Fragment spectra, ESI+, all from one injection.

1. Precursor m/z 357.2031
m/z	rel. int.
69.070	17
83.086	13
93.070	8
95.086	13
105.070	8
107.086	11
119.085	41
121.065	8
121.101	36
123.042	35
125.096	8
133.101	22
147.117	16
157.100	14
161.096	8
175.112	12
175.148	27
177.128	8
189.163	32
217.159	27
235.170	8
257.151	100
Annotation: Fragments: 257.151 C15H22NaO2+, 121.101 C9H13+, 119.085 C9H11+. C20H30NaO4+; most likely C20H30O4 as [M+Na]+. No structure assigned. It comes off at 360 s.

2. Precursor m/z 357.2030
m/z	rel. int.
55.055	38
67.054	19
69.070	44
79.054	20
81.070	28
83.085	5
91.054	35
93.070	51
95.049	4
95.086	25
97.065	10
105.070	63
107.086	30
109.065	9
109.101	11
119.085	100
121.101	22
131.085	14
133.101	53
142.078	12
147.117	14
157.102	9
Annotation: C20H30NaO4+; most likely C20H30O4 as [M+Na]+. No structure assigned. It comes off at 359 s.
Ranked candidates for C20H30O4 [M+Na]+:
  Lapidine, CC=C(C)C(=O)OC1CC(C)=CC(=O)C2(C)CCC(O)(C(C)C)C12, p=0.08
  Crispanone, CC=C(C)C(=O)OC1C=C(C)CCC2(O)C(C(C)C)CC(=O)C12C, p=0.04
  other, p=0.88

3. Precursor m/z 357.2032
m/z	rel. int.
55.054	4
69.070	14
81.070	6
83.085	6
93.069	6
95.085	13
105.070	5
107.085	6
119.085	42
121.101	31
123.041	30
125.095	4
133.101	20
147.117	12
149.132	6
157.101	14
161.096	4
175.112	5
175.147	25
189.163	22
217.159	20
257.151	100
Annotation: Peaks explained: 257.151 C15H22NaO2+, 189.163 C14H21+, 175.147 C13H19+, 123.041 C5H8NaO2+, 121.101 C9H13+, 119.085 C9H11+. C20H30NaO4+; most likely C20H30O4 as [M+Na]+. No structure assigned. It comes off at 361 s.

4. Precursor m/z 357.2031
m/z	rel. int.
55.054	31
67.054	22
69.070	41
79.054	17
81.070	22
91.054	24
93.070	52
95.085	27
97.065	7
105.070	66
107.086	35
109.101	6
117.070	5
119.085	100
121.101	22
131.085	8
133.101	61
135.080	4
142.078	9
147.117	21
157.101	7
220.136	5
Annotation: Fragment formulas: 133.101 C10H13+, 119.085 C9H11+, 105.070 C8H9+. C20H30NaO4+; most likely C20H30O4 as [M+Na]+. No structure assigned. It comes off at 360 s.
Ranked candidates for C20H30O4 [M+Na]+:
  Lapidine, CC=C(C)C(=O)OC1CC(C)=CC(=O)C2(C)CCC(O)(C(C)C)C12, p=0.08
  Crispanone, CC=C(C)C(=O)OC1C=C(C)CCC2(O)C(C(C)C)CC(=O)C12C, p=0.04
  other, p=0.88

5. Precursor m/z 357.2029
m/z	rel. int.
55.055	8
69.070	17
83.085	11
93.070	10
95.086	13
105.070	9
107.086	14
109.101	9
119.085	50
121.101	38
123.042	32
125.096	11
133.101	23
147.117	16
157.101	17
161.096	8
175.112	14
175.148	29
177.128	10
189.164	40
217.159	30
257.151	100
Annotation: C20H30NaO4+; most likely C20H30O4 as [M+Na]+. No structure assigned. It comes off at 359 s.

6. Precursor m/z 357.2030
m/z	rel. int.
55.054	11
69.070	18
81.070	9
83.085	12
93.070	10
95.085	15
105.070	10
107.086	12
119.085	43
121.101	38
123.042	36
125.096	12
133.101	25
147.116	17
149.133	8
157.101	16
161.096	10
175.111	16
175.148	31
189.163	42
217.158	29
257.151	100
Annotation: Peaks explained: 257.151 C15H22NaO2+, 189.163 C14H21+, 119.085 C9H11+. C20H30NaO4+; most likely C20H30O4 as [M+Na]+. No structure assigned. It comes off at 358 s.

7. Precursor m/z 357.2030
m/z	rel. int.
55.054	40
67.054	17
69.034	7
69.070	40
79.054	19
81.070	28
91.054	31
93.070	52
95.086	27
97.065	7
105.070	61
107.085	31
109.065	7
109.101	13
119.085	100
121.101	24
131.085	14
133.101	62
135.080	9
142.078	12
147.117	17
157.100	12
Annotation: Main product ions: 133.101 C10H13+, 119.085 C9H11+, 105.070 C8H9+, 93.070 C7H9+, 69.070 C5H9+, 55.054 C4H7+. C20H30NaO4+; most likely C20H30O4 as [M+Na]+. No structure assigned. It comes off at 357 s.
Ranked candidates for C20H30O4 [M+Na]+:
  Lapidine, CC=C(C)C(=O)OC1CC(C)=CC(=O)C2(C)CCC(O)(C(C)C)C12, p=0.08
  Crispanone, CC=C(C)C(=O)OC1C=C(C)CCC2(O)C(C(C)C)CC(=O)C12C, p=0.04
  other, p=0.88

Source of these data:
Preparation in this study: LC-accurate mass MS/MS in positive ESI mode with a PFP column; mixtures of compound standards.
Method: positive ESI, PFP column
Material: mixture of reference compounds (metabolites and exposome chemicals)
Run type: standard
Title: 2022 CASMI Contest - Raw Data
